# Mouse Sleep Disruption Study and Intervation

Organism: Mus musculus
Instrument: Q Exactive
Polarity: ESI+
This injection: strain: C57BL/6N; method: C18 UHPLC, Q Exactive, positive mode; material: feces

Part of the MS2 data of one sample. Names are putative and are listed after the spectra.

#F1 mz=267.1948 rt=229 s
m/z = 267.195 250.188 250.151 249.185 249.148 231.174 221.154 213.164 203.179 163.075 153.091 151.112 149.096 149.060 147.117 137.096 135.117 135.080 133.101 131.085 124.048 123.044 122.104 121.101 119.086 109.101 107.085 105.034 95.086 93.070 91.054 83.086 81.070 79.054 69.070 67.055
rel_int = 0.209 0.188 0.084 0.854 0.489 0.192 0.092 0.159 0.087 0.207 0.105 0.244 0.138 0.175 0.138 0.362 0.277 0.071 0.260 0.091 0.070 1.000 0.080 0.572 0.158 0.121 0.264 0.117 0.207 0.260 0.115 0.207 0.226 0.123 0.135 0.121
ion = [precursor] - - [C16H25O2+ loss of H2O] - [C16H23O+ loss of 2 H2O] [C14H21O2+ loss of C2H6O] [C16H21+ loss of 3 H2O] [C15H23+ loss of CH2O2 + H2O] - [C9H13O2+] [C10H15O+] [C10H13O+] - [C11H15+] [C9H13O+] [C10H15+] [C9H11O+] [C10H13+] [C10H11+] - [C7H7O2+] - [C9H13+] [C9H11+] [C8H13+] [C8H11+] [C7H5O+] [C7H11+] [C7H9+] [C7H7+] [C6H11+] [C6H9+] [C6H7+] [C5H9+] [C5H7+]
#F2 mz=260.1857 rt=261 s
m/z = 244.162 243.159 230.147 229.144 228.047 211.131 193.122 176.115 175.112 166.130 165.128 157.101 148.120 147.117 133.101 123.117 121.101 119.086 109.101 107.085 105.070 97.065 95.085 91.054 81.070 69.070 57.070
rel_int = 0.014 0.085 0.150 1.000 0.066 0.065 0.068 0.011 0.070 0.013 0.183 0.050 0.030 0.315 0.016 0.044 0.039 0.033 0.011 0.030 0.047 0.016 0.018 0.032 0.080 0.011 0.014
ion = - [C13H23O4+ loss of NH3] - [C12H21O4+ loss of CH5N] - [C12H19O3+ loss of CH7NO] [C12H17O2+ loss of CH9NO2] - [C12H15O+ loss of CH11NO3] - [C11H17O+ loss of C2H9NO3] [C12H13+] - [C11H15+] - [C9H15+] - - - - [C8H9+] - - - [C6H9+] - -
#F3 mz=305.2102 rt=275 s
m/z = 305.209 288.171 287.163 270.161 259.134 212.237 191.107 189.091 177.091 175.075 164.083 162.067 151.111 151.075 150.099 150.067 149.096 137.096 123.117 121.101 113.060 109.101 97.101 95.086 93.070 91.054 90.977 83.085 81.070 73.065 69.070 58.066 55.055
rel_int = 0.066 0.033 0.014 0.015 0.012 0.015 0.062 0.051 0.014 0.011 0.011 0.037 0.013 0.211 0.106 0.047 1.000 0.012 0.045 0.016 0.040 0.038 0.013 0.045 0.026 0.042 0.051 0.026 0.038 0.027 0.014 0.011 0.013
ion = [precursor] - - - - - - - - - - - [C10H15O+] - - - [C10H13O+] [C9H13O+] [C9H15+] [C9H13+] - [C8H13+] - [C7H11+] [C7H9+] - - [C6H11+] [C6H9+] - [C5H9+] - [C4H7+]
#F4 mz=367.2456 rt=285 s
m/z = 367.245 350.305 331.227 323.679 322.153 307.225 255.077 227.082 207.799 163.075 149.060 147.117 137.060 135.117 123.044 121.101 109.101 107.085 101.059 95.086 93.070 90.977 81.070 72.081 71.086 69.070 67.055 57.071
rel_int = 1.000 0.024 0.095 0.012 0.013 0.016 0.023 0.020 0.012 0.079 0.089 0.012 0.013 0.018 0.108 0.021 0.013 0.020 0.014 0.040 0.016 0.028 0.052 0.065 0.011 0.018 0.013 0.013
ion = [precursor] - - - - [C17H32NaO3+ loss of C2H4O2] - - - [C10H11O2+] [C9H9O2+] [C11H15+] [C8H9O2+] [C10H15+] [C7H7O2+] [C9H13+] [C8H13+] [C8H11+] [C5H9O2+] [C7H11+] [C7H9+] - [C6H9+] - [C5H11+] [C5H9+] [C5H7+] [C4H9+]

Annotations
F1 (267.1948): Ion formula C16H27O3+; adduct and structure open.
F2 (260.1857): C13H26NO4+; most likely C13H22O4 as [M+NH4]+. No structure assigned.
F3 (305.2102): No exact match. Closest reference: 5'-Carboxy-alpha-chromanol, Cc1c(C)c2c(c(C)c1O)CCC(C)(CCCC(C)C(=O)O)O2 ([M+H]+ 321.2060), shifted by -15.9949 (-O). Ion C19H29O3+, neutral C19H28O3. Treat the relationship as a lead only.
F4 (367.2456): Ion formula C19H36NaO5+; adduct and structure open. Another ion of the same compound would help confirm this.
